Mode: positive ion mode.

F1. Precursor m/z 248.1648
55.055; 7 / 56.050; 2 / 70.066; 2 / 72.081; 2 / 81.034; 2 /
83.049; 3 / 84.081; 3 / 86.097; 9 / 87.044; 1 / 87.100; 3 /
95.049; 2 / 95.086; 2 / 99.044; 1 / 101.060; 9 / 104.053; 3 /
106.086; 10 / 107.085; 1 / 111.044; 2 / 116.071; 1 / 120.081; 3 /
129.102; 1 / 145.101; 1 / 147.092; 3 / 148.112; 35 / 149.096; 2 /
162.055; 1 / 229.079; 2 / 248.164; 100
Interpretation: Composition C15H22NO2+; not identified further. Retention time: 2.0 min.
Fragment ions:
  248.164: precursor
  149.096: C10H13O+
  148.112: C10H14N+
  120.081: C8H10N+
  116.071: C5H10NO2+
  111.044: C6H7O2+
  106.086: C4H12NO2+
  101.060: C5H9O2+
  99.044: C5H7O2+
  95.086: C7H11+
  95.049: C6H7O+
  86.097: C5H12N+
  84.081: C5H10N+
  83.049: C5H7O+
  81.034: C5H5O+
  72.081: C4H10N+
  70.066: C4H8N+
  56.050: C3H6N+
  55.055: C4H7+

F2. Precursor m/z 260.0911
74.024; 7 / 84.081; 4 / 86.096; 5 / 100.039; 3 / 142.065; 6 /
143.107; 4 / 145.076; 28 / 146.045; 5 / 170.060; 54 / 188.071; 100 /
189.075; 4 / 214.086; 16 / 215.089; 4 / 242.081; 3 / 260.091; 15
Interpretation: Best ion formula, uncertain: C14H14NO4+. This ion alone may not settle the call. Retention time: 1.7 min.
Fragment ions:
  260.091: precursor
  214.086: C13H12NO2+
  188.071: C11H10NO2+
  170.060: C11H8NO+
  146.045: C5H8NO4+
  142.065: C10H8N+
  74.024: C2H4NO2+

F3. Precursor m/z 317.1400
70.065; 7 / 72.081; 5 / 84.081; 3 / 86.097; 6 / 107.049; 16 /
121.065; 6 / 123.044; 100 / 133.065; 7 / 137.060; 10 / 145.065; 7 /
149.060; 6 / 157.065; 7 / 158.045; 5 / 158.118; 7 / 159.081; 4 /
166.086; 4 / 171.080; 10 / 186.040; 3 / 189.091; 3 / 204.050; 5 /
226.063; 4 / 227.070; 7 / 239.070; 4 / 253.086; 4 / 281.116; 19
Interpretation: Likely formula C18H20O5 ([M+H]+, ion C18H21O5+). Retention time: 2.0 min.
Fragment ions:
  281.116: C18H17O3+
  227.070: C14H11O3+
  171.080: C12H11O+
  159.081: C11H11O+
  157.065: C11H9O+
  149.060: C9H9O2+
  145.065: C10H9O+
  137.060: C8H9O2+
  133.065: C9H9O+
  123.044: C7H7O2+
  121.065: C8H9O+
  107.049: C7H7O+

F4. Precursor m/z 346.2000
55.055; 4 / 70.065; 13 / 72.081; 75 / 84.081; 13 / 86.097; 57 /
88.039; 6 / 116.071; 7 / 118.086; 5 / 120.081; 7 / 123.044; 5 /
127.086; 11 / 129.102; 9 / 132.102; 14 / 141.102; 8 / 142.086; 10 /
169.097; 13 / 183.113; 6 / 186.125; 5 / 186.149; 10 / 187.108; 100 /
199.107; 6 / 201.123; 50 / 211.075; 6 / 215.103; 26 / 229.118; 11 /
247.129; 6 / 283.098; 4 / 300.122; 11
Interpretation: Likely formula C15H27N3O6 ([M+H]+, ion C15H28N3O6+). Class: Polypeptides. Retention time: 1.9 min.
Ranked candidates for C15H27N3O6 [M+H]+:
  0.09 Val-Asp-Ile, CCC(C)C(NC(=O)C(CC(=O)O)NC(=O)C(N)C(C)C)C(=O)O
  0.07 Val-Asp-Leu, CC(C)CC(NC(=O)C(CC(=O)O)NC(=O)C(N)C(C)C)C(=O)O
  0.84 none of these
Fragment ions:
  247.129: C10H19N2O5+
  229.118: C10H17N2O4+
  215.103: C9H15N2O4+
  201.123: C9H17N2O3+
  199.107: C9H15N2O3+
  187.108: C8H15N2O3+
  186.149: C10H20NO2+
  186.125: C8H16N3O2+
  183.113: C9H15N2O2+
  169.097: C8H13N2O2+
  142.086: C7H12NO2+
  141.102: C7H13N2O+
  132.102: C6H14NO2+
  129.102: C6H13N2O+
  127.086: C6H11N2O+
  123.044: C7H7O2+
  120.081: C8H10N+
  118.086: C5H12NO2+
  116.071: C5H10NO2+
  88.039: C3H6NO2+
  86.097: C5H12N+
  84.081: C5H10N+
  72.081: C4H10N+
  70.065: C4H8N+
  55.055: C4H7+

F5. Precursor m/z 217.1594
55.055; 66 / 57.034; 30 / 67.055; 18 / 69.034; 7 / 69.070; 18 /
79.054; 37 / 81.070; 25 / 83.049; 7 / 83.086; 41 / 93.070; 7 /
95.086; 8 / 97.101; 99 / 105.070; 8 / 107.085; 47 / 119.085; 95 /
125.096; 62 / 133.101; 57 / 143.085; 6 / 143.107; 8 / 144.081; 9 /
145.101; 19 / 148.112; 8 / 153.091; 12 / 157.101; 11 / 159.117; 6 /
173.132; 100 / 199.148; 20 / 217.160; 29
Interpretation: Composition C15H21O+; not identified further. Retention time: 2.1 min.
Fragment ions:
  217.160: precursor
  199.148: C15H19+
  173.132: C13H17+
  159.117: C12H15+
  157.101: C12H13+
  145.101: C11H13+
  143.085: C11H11+
  125.096: C8H13O+
  119.085: C9H11+
  107.085: C8H11+
  105.070: C8H9+
  97.101: C7H13+
  95.086: C7H11+
  93.070: C7H9+
  83.086: C6H11+
  83.049: C5H7O+
  81.070: C6H9+
  79.054: C6H7+
  69.070: C5H9+
  69.034: C4H5O+
  67.055: C5H7+
  57.034: C3H5O+
  55.055: C4H7+

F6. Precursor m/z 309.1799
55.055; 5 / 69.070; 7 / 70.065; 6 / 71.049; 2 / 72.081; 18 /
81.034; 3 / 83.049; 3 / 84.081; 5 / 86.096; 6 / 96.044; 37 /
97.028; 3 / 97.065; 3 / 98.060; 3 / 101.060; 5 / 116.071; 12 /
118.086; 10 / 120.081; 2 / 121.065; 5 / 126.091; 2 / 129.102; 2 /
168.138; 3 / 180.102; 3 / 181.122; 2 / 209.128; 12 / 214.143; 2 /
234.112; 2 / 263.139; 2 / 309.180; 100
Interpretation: Best ion formula, uncertain: C16H25N2O4+. Retention time: 2.0 min.
Fragment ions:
  309.180: precursor
  263.139: C14H19N2O3+
  234.112: C13H16NO3+
  214.143: C11H20NO3+
  209.128: C11H17N2O2+
  181.122: C11H17O2+
  180.102: C10H14NO2+
  168.138: C10H18NO+
  129.102: C6H13N2O+
  126.091: C7H12NO+
  121.065: C8H9O+
  120.081: C8H10N+
  118.086: C5H12NO2+
  116.071: C5H10NO2+
  101.060: C5H9O2+
  98.060: C5H8NO+
  97.065: C6H9O+
  97.028: C5H5O2+
  96.044: C5H6NO+
  86.096: C5H12N+
  84.081: C5H10N+
  83.049: C5H7O+
  81.034: C5H5O+
  72.081: C4H10N+
  71.049: C4H7O+
  70.065: C4H8N+
  69.070: C5H9+
  55.055: C4H7+

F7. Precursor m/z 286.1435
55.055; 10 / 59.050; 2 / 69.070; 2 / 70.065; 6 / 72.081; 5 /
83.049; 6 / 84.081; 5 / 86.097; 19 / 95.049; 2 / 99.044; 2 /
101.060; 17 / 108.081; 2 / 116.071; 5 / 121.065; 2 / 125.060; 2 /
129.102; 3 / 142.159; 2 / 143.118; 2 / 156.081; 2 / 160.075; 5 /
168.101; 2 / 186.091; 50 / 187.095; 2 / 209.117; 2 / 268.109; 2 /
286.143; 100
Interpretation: Composition C17H20NO3+; not identified further. Retention time: 1.9 min.
Fragment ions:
  286.143: precursor
  186.091: C12H12NO+
  168.101: C9H14NO2+
  160.075: C10H10NO+
  116.071: C5H10NO2+
  101.060: C5H9O2+
  86.097: C5H12N+
  84.081: C5H10N+
  83.049: C5H7O+
  72.081: C4H10N+
  70.065: C4H8N+
  55.055: C4H7+

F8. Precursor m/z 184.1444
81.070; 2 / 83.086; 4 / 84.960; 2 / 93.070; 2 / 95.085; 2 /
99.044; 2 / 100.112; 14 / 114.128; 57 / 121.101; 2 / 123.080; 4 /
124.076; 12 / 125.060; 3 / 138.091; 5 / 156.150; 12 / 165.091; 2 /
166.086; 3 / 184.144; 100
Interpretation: Likely formula C9H17N3O ([M+H]+, ion C9H18N3O+). Retention time: 2.1 min.
Ranked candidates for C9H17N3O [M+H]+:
  0.10 CCCCCC1C(=O)N=C(N)N1C (in silico)
  0.04 2-methylimino-5-pentylimidazolidin-4-one, CCCCCC1NC(=NC)NC1=O
  0.04 2-amino-4-hexyl-1,4-dihydroimidazol-5-one, CCCCCCC1N=C(N)NC1=O
  0.82 none of these
Fragment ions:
  184.144: precursor
  156.150: C8H18N3+
  138.091: C8H12NO+
  124.076: C7H10NO+
  123.080: C8H11O+
  114.128: C7H16N+
  100.112: C6H14N+
  83.086: C6H11+

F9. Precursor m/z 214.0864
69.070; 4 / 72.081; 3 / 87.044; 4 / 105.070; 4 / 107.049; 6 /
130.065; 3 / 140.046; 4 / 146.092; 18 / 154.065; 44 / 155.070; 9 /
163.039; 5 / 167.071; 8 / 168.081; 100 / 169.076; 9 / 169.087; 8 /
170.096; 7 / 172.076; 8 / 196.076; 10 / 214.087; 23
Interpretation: Composition C13H12NO2+; not identified further. Retention time: 1.8 min.
Fragment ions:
  214.087: precursor
  196.076: C13H10NO+
  172.076: C11H10NO+
  170.096: C12H12N+
  168.081: C12H10N+
  154.065: C11H8N+
  107.049: C7H7O+
  105.070: C8H9+

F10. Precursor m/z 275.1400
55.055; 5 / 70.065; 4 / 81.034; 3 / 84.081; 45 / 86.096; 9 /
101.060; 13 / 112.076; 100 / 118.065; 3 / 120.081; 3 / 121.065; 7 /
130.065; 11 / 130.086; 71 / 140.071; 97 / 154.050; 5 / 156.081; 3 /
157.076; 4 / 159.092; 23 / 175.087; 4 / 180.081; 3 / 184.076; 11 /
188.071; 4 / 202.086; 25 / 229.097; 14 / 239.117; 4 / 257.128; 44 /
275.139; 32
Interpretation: Likely formula C15H18N2O3 ([M+H]+, ion C15H19N2O3+). Retention time: 2.1 min.
Ranked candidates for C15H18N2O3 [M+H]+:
  0.10 O=C(O)CCCCNCC(=O)c1c[nH]c2ccccc12 (in silico)
  0.90 none of these
Fragment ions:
  275.139: precursor
  257.128: C15H17N2O2+
  239.117: C15H15N2O+
  229.097: C13H13N2O2+
  202.086: C12H12NO2+
  184.076: C12H10NO+
  175.087: C10H11N2O+
  159.092: C10H11N2+
  154.050: C7H8NO3+
  140.071: C7H10NO2+
  130.086: C6H12NO2+
  130.065: C9H8N+
  121.065: C8H9O+
  112.076: C6H10NO+
  101.060: C5H9O2+
  86.096: C5H12N+
  84.081: C5H10N+
  55.055: C4H7+

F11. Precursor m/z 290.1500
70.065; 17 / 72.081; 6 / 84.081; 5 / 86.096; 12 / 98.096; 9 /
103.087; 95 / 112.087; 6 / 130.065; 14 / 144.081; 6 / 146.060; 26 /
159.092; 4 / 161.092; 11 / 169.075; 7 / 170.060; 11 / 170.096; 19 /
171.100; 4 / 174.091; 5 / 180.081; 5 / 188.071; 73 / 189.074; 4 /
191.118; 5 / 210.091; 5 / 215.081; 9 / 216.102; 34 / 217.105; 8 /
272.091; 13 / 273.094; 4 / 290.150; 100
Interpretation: Likely formula C15H19N3O3 ([M+H]+, ion C15H20N3O3+). Retention time: 1.9 min.
Fragment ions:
  290.150: precursor
  216.102: C13H14NO2+
  215.081: C12H11N2O2+
  210.091: C14H12NO+
  191.118: C11H15N2O+
  188.071: C11H10NO2+
  180.081: C13H10N+
  174.091: C11H12NO+
  170.096: C12H12N+
  170.060: C11H8NO+
  169.075: C11H9N2+
  161.092: C6H13N2O3+
  159.092: C10H11N2+
  146.060: C9H8NO+
  144.081: C10H10N+
  130.065: C9H8N+
  112.087: C5H10N3+
  103.087: C4H11N2O+
  98.096: C6H12N+
  86.096: C5H12N+
  84.081: C5H10N+
  72.081: C4H10N+
  70.065: C4H8N+

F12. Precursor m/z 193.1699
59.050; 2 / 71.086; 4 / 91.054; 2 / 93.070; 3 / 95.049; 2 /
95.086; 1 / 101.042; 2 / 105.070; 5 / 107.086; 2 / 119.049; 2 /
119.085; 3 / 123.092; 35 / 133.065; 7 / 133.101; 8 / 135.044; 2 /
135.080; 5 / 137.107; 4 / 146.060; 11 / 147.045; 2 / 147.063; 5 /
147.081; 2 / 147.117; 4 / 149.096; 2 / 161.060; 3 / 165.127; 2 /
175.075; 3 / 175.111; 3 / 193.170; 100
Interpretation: Composition C12H21N2+; not identified further. Retention time: 2.0 min.
Fragment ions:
  193.170: precursor
  147.117: C11H15+
  137.107: C8H13N2+
  123.092: C7H11N2+
  119.085: C9H11+
  107.086: C8H11+
  105.070: C8H9+
  95.086: C7H11+
  93.070: C7H9+
  91.054: C7H7+
  71.086: C5H11+

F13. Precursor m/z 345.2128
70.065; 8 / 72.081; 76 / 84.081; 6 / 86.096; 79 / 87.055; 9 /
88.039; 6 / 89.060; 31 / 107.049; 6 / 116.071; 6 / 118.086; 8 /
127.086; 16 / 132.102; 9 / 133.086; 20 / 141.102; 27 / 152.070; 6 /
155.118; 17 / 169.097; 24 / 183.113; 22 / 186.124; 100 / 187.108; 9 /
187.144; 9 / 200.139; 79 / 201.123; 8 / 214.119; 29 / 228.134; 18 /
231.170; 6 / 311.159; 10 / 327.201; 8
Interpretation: Likely formula C15H28N4O5 ([M+H]+, ion C15H29N4O5+). Retention time: 1.8 min.
Fragment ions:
  327.201: C15H27N4O4+
  231.170: C11H23N2O3+
  228.134: C10H18N3O3+
  214.119: C9H16N3O3+
  201.123: C9H17N2O3+
  200.139: C9H18N3O2+
  187.144: C9H19N2O2+
  187.108: C8H15N2O3+
  186.124: C8H16N3O2+
  183.113: C9H15N2O2+
  169.097: C8H13N2O2+
  155.118: C8H15N2O+
  152.070: C8H10NO2+
  141.102: C7H13N2O+
  132.102: C6H14NO2+
  127.086: C6H11N2O+
  118.086: C5H12NO2+
  116.071: C5H10NO2+
  107.049: C7H7O+
  89.060: C4H9O2+
  88.039: C3H6NO2+
  87.055: C3H7N2O+
  86.096: C5H12N+
  84.081: C5H10N+
  72.081: C4H10N+
  70.065: C4H8N+

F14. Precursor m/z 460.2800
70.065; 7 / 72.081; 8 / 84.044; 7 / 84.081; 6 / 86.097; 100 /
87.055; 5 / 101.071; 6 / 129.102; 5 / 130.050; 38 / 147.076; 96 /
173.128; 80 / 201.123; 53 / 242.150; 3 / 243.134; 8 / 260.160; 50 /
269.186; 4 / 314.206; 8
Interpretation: Likely formula C20H37N5O7 ([M+H]+, ion C20H38N5O7+). Retention time: 2.0 min.
Fragment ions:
  314.206: C15H28N3O4+
  260.160: C11H22N3O4+
  243.134: C11H19N2O4+
  201.123: C9H17N2O3+
  173.128: C8H17N2O2+
  147.076: C5H11N2O3+
  130.050: C5H8NO3+
  129.102: C6H13N2O+
  101.071: C4H9N2O+
  87.055: C3H7N2O+
  86.097: C5H12N+
  84.081: C5H10N+
  84.044: C4H6NO+
  72.081: C4H10N+
  70.065: C4H8N+

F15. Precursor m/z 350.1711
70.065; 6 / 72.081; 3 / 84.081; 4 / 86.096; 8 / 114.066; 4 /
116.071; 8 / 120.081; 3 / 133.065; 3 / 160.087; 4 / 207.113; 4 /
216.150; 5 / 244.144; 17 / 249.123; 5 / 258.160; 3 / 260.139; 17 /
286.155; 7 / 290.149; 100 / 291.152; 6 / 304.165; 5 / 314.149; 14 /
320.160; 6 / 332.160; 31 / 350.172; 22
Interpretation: Likely formula C17H23N3O5 ([M+H]+, ion C17H24N3O5+). Retention time: 2.2 min.
Fragment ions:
  350.172: precursor
  332.160: C17H22N3O4+
  320.160: C16H22N3O4+
  314.149: C17H20N3O3+
  304.165: C16H22N3O3+
  290.149: C15H20N3O3+
  286.155: C16H20N3O2+
  260.139: C14H18N3O2+
  249.123: C13H17N2O3+
  244.144: C14H18N3O+
  216.150: C13H18N3+
  116.071: C5H10NO2+
  86.096: C5H12N+
  84.081: C5H10N+
  70.065: C4H8N+

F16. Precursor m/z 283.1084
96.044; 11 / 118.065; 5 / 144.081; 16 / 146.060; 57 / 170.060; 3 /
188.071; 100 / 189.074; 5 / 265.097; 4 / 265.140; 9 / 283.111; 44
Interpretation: Composition C16H15N2O3+; not identified further. Retention time: 2.0 min.
Ranked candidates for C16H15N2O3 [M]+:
  0.23 O=C(O)C(Cc1c[nH]c2ccccc12)[n+]1cccc(O)c1 (in silico)
  0.77 none of these
Fragment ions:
  265.097: C16H13N2O2+
  188.071: C11H10NO2+
  146.060: C9H8NO+
  144.081: C10H10N+
  118.065: C8H8N+
  96.044: C5H6NO+

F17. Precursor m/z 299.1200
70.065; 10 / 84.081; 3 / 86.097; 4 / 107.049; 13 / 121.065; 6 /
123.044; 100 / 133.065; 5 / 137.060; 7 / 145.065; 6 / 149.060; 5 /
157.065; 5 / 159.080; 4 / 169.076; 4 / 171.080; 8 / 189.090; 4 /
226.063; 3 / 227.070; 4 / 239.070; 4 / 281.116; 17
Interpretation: No annotation. Retention time: 2.0 min.

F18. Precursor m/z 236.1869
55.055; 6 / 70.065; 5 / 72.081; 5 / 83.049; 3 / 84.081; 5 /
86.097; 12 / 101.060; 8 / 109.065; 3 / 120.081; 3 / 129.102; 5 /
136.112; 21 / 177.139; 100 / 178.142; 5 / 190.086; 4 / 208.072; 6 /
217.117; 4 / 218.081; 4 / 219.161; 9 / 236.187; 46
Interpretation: Composition C12H22N5+; not identified further. Retention time: 2.0 min.
Fragment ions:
  236.187: precursor
  219.161: C12H19N4+
  177.139: C11H17N2+
  136.112: C9H14N+
  86.097: C5H12N+
  84.081: C5H10N+
  72.081: C4H10N+
  70.065: C4H8N+
  55.055: C4H7+

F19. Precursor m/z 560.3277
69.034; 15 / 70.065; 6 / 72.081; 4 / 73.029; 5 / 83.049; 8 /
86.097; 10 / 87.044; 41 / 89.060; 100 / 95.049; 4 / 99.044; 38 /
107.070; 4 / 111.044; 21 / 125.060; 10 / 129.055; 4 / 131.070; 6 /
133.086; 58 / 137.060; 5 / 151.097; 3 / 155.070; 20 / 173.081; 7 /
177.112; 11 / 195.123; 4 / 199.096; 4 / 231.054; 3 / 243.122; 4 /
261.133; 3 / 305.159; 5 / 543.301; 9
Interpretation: Likely formula C24H46O13 ([M+NH4]+, ion C24H50NO13+). Retention time: 2.3 min.
Fragment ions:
  543.301: C24H47O13+
  305.159: C14H25O7+
  199.096: C10H15O4+
  195.123: C8H19O5+
  177.112: C8H17O4+
  173.081: C8H13O4+
  155.070: C8H11O3+
  137.060: C8H9O2+
  131.070: C6H11O3+
  125.060: C7H9O2+
  111.044: C6H7O2+
  99.044: C5H7O2+
  95.049: C6H7O+
  89.060: C4H9O2+
  87.044: C4H7O2+
  83.049: C5H7O+
  73.029: C3H5O2+
  69.034: C4H5O+

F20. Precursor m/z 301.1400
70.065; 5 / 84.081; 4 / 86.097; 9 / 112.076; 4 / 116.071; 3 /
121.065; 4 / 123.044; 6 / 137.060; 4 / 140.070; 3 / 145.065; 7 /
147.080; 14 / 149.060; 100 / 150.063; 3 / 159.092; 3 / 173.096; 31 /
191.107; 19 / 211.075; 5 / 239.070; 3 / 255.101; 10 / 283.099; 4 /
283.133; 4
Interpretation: Composition C18H21O4+; not identified further. Retention time: 2.2 min.
Fragment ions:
  283.133: C18H19O3+
  255.101: C16H15O3+
  211.075: C14H11O2+
  191.107: C12H15O2+
  173.096: C12H13O+
  149.060: C9H9O2+
  147.080: C10H11O+
  145.065: C10H9O+
  137.060: C8H9O2+
  123.044: C7H7O2+
  121.065: C8H9O+

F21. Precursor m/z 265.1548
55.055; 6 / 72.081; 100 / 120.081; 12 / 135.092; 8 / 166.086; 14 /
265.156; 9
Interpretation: Valylphenylalanine, C14H20N2O3, [M+H]+, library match (level 2). SMILES CC(C)C(N)C(=O)NC(Cc1ccccc1)C(=O)O Regioisomers cannot be ruled out by MS2. Retention time: 1.7 min.
Fragment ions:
  265.156: precursor
  166.086: C9H12NO2+
  120.081: C8H10N+ phenylalanine immonium
  72.081: C4H10N+ valine immonium
  55.055: C4H7+

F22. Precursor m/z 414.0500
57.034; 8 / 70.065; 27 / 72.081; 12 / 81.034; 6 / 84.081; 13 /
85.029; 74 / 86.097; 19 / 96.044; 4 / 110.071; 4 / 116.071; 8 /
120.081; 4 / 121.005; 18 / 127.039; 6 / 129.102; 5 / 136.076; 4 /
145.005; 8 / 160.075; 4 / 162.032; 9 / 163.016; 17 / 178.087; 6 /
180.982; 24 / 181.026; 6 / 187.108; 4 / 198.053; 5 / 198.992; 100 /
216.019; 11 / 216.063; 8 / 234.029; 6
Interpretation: Composition C12H23Cl3NO8+; not identified further. Class: Organooxygen compounds. Retention time: 2.0 min.
Fragment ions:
  234.029: C6H14Cl2NO4+
  216.063: C6H15ClNO5+
  216.019: C6H12Cl2NO3+
  198.992: C6H9Cl2O3+
  198.053: C6H13ClNO4+
  181.026: C6H10ClO4+
  180.982: C6H7Cl2O2+
  178.087: C10H12NO2+
  163.016: C6H8ClO3+
  162.032: C6H9ClNO2+
  145.005: C6H6ClO2+
  127.039: C6H7O3+
  121.005: C4H6ClO2+
  85.029: C4H5O2+
  81.034: C5H5O+
  57.034: C3H5O+

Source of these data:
Organism or sample type: Homo sapiens
MS platform: Q Exactive
Sample: clinical group: healthy; material: feces; extract: ethanol-water (9:1); method: C18 positive ESI, Q Exactive
Project: Amerindians UrbanizationGradient
Tags: feces, urine, skin, urban
